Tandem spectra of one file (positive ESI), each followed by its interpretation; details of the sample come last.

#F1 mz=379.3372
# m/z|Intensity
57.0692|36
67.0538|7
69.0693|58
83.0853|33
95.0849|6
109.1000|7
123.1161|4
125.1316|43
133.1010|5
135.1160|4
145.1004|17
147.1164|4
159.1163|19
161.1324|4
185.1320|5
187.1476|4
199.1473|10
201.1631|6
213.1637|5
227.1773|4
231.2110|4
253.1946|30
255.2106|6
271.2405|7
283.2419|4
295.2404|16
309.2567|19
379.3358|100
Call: Ion formula C28H43+; adduct and structure open. Estimated probability 1.00. Observed at 516 s.
Peak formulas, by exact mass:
  379.3358 = C28H43+ precursor
  309.2567 = C23H33+ (C5H10 lost)
  295.2404 = C22H31+ (C6H12 lost)
  283.2419 = C21H31+ (C7H12 lost)
  271.2405 = C20H31+
  255.2106 = C19H27+
  253.1946 = C19H25+
  231.2110 = C17H27+
  227.1773 = C17H23+
  213.1637 = C16H21+
  201.1631 = C15H21+
  199.1473 = C15H19+
  187.1476 = C14H19+
  185.1320 = C14H17+
  161.1324 = C12H17+
  159.1163 = C12H15+
  147.1164 = C11H15+
  145.1004 = C11H13+
  135.1160 = C10H15+
  133.1010 = C10H13+
  125.1316 = C9H17+
  123.1161 = C9H15+
  109.1000 = C8H13+
  95.0849 = C7H11+
  83.0853 = C6H11+
  69.0693 = C5H9+
  67.0538 = C5H7+
  57.0692 = C4H9+
Ranked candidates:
  26% Ergosterol, CC(C)C(C)C=CC(C)C1CCC2C3=CC=C4CC(O)CCC4(C)C3CCC21C as [M+H-H2O]+
  8% CC(C)C(C)C=CC(C)C1CCC2C3C(O)C=C4CC(O)CCC4(C)C3CCC12C as [M+H-2H2O]+
  4% CC1=C(C=CC2=CCCC3(C)C2CCC3C(C)C=CC(C)C(C)C)CC(O)CC1 as [M+H-H2O]+
  3% ergosta-7,22-diene-3beta,6beta-diol, CC(C)C(C)C=CC(C)C1CCC2C3=CC(O)C4CC(O)CCC4(C)C3CCC21C as [M+H-2H2O]+
  59% something else

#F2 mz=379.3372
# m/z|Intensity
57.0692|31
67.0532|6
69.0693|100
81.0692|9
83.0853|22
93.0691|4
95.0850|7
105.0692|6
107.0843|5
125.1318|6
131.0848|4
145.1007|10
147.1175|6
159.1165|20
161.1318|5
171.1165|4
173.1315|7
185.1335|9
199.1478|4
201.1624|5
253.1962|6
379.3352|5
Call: Ion formula C28H43+; adduct and structure open. Likely class: Steroids and steroid derivatives. Estimated probability 1.00. Observed at 516 s.
Peak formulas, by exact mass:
  379.3352 = C28H43+ precursor
  253.1962 = C19H25+
  201.1624 = C15H21+
  199.1478 = C15H19+
  173.1315 = C13H17+
  171.1165 = C13H15+
  161.1318 = C12H17+
  159.1165 = C12H15+
  147.1175 = C11H15+
  145.1007 = C11H13+
  131.0848 = C10H11+
  125.1318 = C9H17+
  107.0843 = C8H11+
  105.0692 = C8H9+
  95.0850 = C7H11+
  93.0691 = C7H9+
  83.0853 = C6H11+
  81.0692 = C6H9+
  69.0693 = C5H9+
  67.0532 = C5H7+
  57.0692 = C4H9+
Ranked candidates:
  26% Ergosterol, CC(C)C(C)C=CC(C)C1CCC2C3=CC=C4CC(O)CCC4(C)C3CCC21C as [M+H-H2O]+
  8% CC(C)C(C)C=CC(C)C1CCC2C3C(O)C=C4CC(O)CCC4(C)C3CCC12C as [M+H-2H2O]+
  4% CC1=C(C=CC2=CCCC3(C)C2CCC3C(C)C=CC(C)C(C)C)CC(O)CC1 as [M+H-H2O]+
  3% ergosta-7,22-diene-3beta,6beta-diol, CC(C)C(C)C=CC(C)C1CCC2C3=CC(O)C4CC(O)CCC4(C)C3CCC21C as [M+H-2H2O]+
  59% something else

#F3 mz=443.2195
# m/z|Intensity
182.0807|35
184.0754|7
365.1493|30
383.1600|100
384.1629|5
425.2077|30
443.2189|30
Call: Ion formula C24H31N2O6+; adduct and structure open. Estimated probability 0.96. Observed at 517 s.
Peak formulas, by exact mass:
  443.2189 = C24H31N2O6+ precursor
  425.2077 = C24H29N2O5+ (H2O lost)
  383.1600 = C21H23N2O5+ (C3H8O lost)
  365.1493 = C21H21N2O4+ (C3H10O2 lost)
  184.0754 = C12H10NO+
  182.0807 = C9H12NO3+

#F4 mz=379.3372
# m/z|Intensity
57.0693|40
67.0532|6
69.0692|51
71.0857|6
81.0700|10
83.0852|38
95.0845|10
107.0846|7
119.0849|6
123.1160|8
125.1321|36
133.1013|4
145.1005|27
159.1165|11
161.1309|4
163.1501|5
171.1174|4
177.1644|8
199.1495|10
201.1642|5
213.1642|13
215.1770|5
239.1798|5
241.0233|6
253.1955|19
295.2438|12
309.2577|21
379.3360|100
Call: Ion formula C28H43+; adduct and structure open. Estimated probability 1.00. Observed at 518 s.
Peak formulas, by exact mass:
  379.3360 = C28H43+ precursor
  309.2577 = C23H33+ (C5H10 lost)
  253.1955 = C19H25+
  239.1798 = C18H23+
  215.1770 = C16H23+
  213.1642 = C16H21+
  201.1642 = C15H21+
  177.1644 = C13H21+
  171.1174 = C13H15+
  161.1309 = C12H17+
  159.1165 = C12H15+
  145.1005 = C11H13+
  133.1013 = C10H13+
  125.1321 = C9H17+
  123.1160 = C9H15+
  119.0849 = C9H11+
  107.0846 = C8H11+
  95.0845 = C7H11+
  83.0852 = C6H11+
  81.0700 = C6H9+
  71.0857 = C5H11+
  69.0692 = C5H9+
  67.0532 = C5H7+
  57.0693 = C4H9+
Ranked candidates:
  26% Ergosterol, CC(C)C(C)C=CC(C)C1CCC2C3=CC=C4CC(O)CCC4(C)C3CCC21C as [M+H-H2O]+
  8% CC(C)C(C)C=CC(C)C1CCC2C3C(O)C=C4CC(O)CCC4(C)C3CCC12C as [M+H-2H2O]+
  4% CC1=C(C=CC2=CCCC3(C)C2CCC3C(C)C=CC(C)C(C)C)CC(O)CC1 as [M+H-H2O]+
  3% ergosta-7,22-diene-3beta,6beta-diol, CC(C)C(C)C=CC(C)C1CCC2C3=CC(O)C4CC(O)CCC4(C)C3CCC21C as [M+H-2H2O]+
  59% something else

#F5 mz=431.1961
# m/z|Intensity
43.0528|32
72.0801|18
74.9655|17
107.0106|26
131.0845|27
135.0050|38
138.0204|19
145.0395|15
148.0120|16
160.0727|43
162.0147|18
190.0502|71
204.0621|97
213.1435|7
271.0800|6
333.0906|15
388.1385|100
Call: Ion formula C24H28N2NaO4+; adduct and structure open. This ion alone may not settle the call. Estimated probability 0.93. Observed at 518 s.
Peak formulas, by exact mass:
  388.1385 = C21H21N2NaO4+•
  204.0621 = C9H11NNaO3+
  190.0502 = C10H8NO3+
  162.0147 = C6H5NNaO3+
  160.0727 = C8H11NNaO+
  148.0120 = C6H5NaO3+•
  145.0395 = C8H5N2O+
  135.0050 = C5H4NaO3+
  131.0845 = C10H11+
  107.0106 = C4H4NaO2+
  72.0801 = C4H10N+
  43.0528 = C3H7+

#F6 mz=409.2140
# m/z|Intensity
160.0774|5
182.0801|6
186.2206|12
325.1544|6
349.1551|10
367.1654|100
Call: Ion formula C24H29N2O4+; adduct and structure open. Estimated probability 0.94. Observed at 519 s.
Peak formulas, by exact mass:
  367.1654 = C21H23N2O4+ (C3H6 lost)
  349.1551 = C21H21N2O3+ (C3H8O lost)
  325.1544 = C19H21N2O3+ (C5H8O lost)
  182.0801 = C9H12NO3+

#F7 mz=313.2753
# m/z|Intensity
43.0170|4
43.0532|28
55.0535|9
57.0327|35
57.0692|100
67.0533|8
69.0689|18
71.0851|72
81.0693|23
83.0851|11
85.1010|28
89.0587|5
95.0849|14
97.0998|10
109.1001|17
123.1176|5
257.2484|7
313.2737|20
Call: Ion formula C19H37O3+; adduct and structure open. Estimated probability 1.00. Observed at 520 s.
Peak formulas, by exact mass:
  313.2737 = C19H37O3+ precursor
  257.2484 = C16H33O2+ (C3H4O lost)
  123.1176 = C9H15+
  109.1001 = C8H13+
  97.0998 = C7H13+
  95.0849 = C7H11+
  85.1010 = C6H13+
  83.0851 = C6H11+
  81.0693 = C6H9+
  71.0851 = C5H11+
  69.0689 = C5H9+
  67.0533 = C5H7+
  57.0692 = C4H9+
  57.0327 = C3H5O+
  55.0535 = C4H7+
  43.0532 = C3H7+
  43.0170 = C2H3O+

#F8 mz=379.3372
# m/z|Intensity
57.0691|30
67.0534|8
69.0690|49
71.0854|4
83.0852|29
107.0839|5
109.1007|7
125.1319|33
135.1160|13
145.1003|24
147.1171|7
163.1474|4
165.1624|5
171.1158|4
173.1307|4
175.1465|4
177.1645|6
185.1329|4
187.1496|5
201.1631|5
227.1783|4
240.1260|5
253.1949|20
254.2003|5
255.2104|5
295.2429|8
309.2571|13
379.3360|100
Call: Ion formula C28H43+; adduct and structure open. Estimated probability 1.00. Observed at 520 s.
Peak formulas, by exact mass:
  379.3360 = C28H43+ precursor
  309.2571 = C23H33+ (C5H10 lost)
  295.2429 = C22H31+ (C6H12 lost)
  255.2104 = C19H27+
  253.1949 = C19H25+
  227.1783 = C17H23+
  201.1631 = C15H21+
  185.1329 = C14H17+
  177.1645 = C13H21+
  175.1465 = C13H19+
  173.1307 = C13H17+
  171.1158 = C13H15+
  165.1624 = C12H21+
  163.1474 = C12H19+
  147.1171 = C11H15+
  145.1003 = C11H13+
  135.1160 = C10H15+
  125.1319 = C9H17+
  109.1007 = C8H13+
  107.0839 = C8H11+
  83.0852 = C6H11+
  71.0854 = C5H11+
  69.0690 = C5H9+
  67.0534 = C5H7+
  57.0691 = C4H9+
Ranked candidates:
  26% Ergosterol, CC(C)C(C)C=CC(C)C1CCC2C3=CC=C4CC(O)CCC4(C)C3CCC21C as [M+H-H2O]+
  8% CC(C)C(C)C=CC(C)C1CCC2C3C(O)C=C4CC(O)CCC4(C)C3CCC12C as [M+H-2H2O]+
  4% CC1=C(C=CC2=CCCC3(C)C2CCC3C(C)C=CC(C)C(C)C)CC(O)CC1 as [M+H-H2O]+
  3% ergosta-7,22-diene-3beta,6beta-diol, CC(C)C(C)C=CC(C)C1CCC2C3=CC(O)C4CC(O)CCC4(C)C3CCC21C as [M+H-2H2O]+
  59% something else

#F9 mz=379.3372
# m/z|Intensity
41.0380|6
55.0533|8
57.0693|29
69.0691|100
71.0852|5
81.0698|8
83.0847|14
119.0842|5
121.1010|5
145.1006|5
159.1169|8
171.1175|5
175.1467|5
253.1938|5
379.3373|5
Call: Ion formula C28H43+; adduct and structure open. Estimated probability 1.00. Observed at 521 s.
Peak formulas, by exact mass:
  379.3373 = C28H43+ precursor
  253.1938 = C19H25+
  175.1467 = C13H19+
  171.1175 = C13H15+
  159.1169 = C12H15+
  145.1006 = C11H13+
  121.1010 = C9H13+
  119.0842 = C9H11+
  83.0847 = C6H11+
  81.0698 = C6H9+
  71.0852 = C5H11+
  69.0691 = C5H9+
  57.0693 = C4H9+
  55.0533 = C4H7+
  41.0380 = C3H5+
Ranked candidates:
  26% Ergosterol, CC(C)C(C)C=CC(C)C1CCC2C3=CC=C4CC(O)CCC4(C)C3CCC21C as [M+H-H2O]+
  8% CC(C)C(C)C=CC(C)C1CCC2C3C(O)C=C4CC(O)CCC4(C)C3CCC12C as [M+H-2H2O]+
  4% CC1=C(C=CC2=CCCC3(C)C2CCC3C(C)C=CC(C)C(C)C)CC(O)CC1 as [M+H-H2O]+
  3% ergosta-7,22-diene-3beta,6beta-diol, CC(C)C(C)C=CC(C)C1CCC2C3=CC(O)C4CC(O)CCC4(C)C3CCC21C as [M+H-2H2O]+
  59% something else

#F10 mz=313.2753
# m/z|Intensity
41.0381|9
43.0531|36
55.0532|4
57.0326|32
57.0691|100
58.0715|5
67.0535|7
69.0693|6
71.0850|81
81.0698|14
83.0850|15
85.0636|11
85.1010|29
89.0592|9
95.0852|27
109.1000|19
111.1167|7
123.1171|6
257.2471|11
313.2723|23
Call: Ion formula C19H37O3+; adduct and structure open. Estimated probability 1.00. Observed at 523 s.
Peak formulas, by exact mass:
  313.2723 = C19H37O3+ precursor
  257.2471 = C16H33O2+ (C3H4O lost)
  123.1171 = C9H15+
  111.1167 = C8H15+
  109.1000 = C8H13+
  95.0852 = C7H11+
  85.1010 = C6H13+
  85.0636 = C5H9O+
  83.0850 = C6H11+
  81.0698 = C6H9+
  71.0850 = C5H11+
  69.0693 = C5H9+
  67.0535 = C5H7+
  57.0691 = C4H9+
  57.0326 = C3H5O+
  55.0532 = C4H7+
  43.0531 = C3H7+
  41.0381 = C3H5+

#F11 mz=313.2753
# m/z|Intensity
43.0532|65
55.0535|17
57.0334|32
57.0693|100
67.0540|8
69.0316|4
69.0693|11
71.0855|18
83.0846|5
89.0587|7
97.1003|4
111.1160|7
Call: Ion formula C19H37O3+; adduct and structure open. Estimated probability 0.99. Observed at 523 s.
Peak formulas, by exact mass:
  111.1160 = C8H15+
  97.1003 = C7H13+
  83.0846 = C6H11+
  71.0855 = C5H11+
  69.0693 = C5H9+
  67.0540 = C5H7+
  57.0693 = C4H9+
  57.0334 = C3H5O+
  55.0535 = C4H7+
  43.0532 = C3H7+

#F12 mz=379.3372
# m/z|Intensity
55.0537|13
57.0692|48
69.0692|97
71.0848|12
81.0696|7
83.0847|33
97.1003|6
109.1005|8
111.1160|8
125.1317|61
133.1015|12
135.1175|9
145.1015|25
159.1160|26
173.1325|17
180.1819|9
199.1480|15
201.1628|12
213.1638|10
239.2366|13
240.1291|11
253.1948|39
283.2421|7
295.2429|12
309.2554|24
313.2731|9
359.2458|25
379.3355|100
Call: Ion formula C28H43+; adduct and structure open. Estimated probability 1.00. Observed at 523 s.
Peak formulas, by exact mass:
  379.3355 = C28H43+ precursor
  309.2554 = C23H33+ (C5H10 lost)
  295.2429 = C22H31+ (C6H12 lost)
  283.2421 = C21H31+ (C7H12 lost)
  253.1948 = C19H25+
  213.1638 = C16H21+
  201.1628 = C15H21+
  199.1480 = C15H19+
  173.1325 = C13H17+
  159.1160 = C12H15+
  145.1015 = C11H13+
  135.1175 = C10H15+
  133.1015 = C10H13+
  125.1317 = C9H17+
  111.1160 = C8H15+
  109.1005 = C8H13+
  97.1003 = C7H13+
  83.0847 = C6H11+
  81.0696 = C6H9+
  71.0848 = C5H11+
  69.0692 = C5H9+
  57.0692 = C4H9+
  55.0537 = C4H7+
Ranked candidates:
  26% Ergosterol, CC(C)C(C)C=CC(C)C1CCC2C3=CC=C4CC(O)CCC4(C)C3CCC21C as [M+H-H2O]+
  8% CC(C)C(C)C=CC(C)C1CCC2C3C(O)C=C4CC(O)CCC4(C)C3CCC12C as [M+H-2H2O]+
  4% CC1=C(C=CC2=CCCC3(C)C2CCC3C(C)C=CC(C)C(C)C)CC(O)CC1 as [M+H-H2O]+
  3% ergosta-7,22-diene-3beta,6beta-diol, CC(C)C(C)C=CC(C)C1CCC2C3=CC(O)C4CC(O)CCC4(C)C3CCC21C as [M+H-2H2O]+
  59% something else

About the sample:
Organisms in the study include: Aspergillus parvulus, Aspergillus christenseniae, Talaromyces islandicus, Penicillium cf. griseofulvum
Acquired on: 6545 Q-TOF LC/MS
Dataset: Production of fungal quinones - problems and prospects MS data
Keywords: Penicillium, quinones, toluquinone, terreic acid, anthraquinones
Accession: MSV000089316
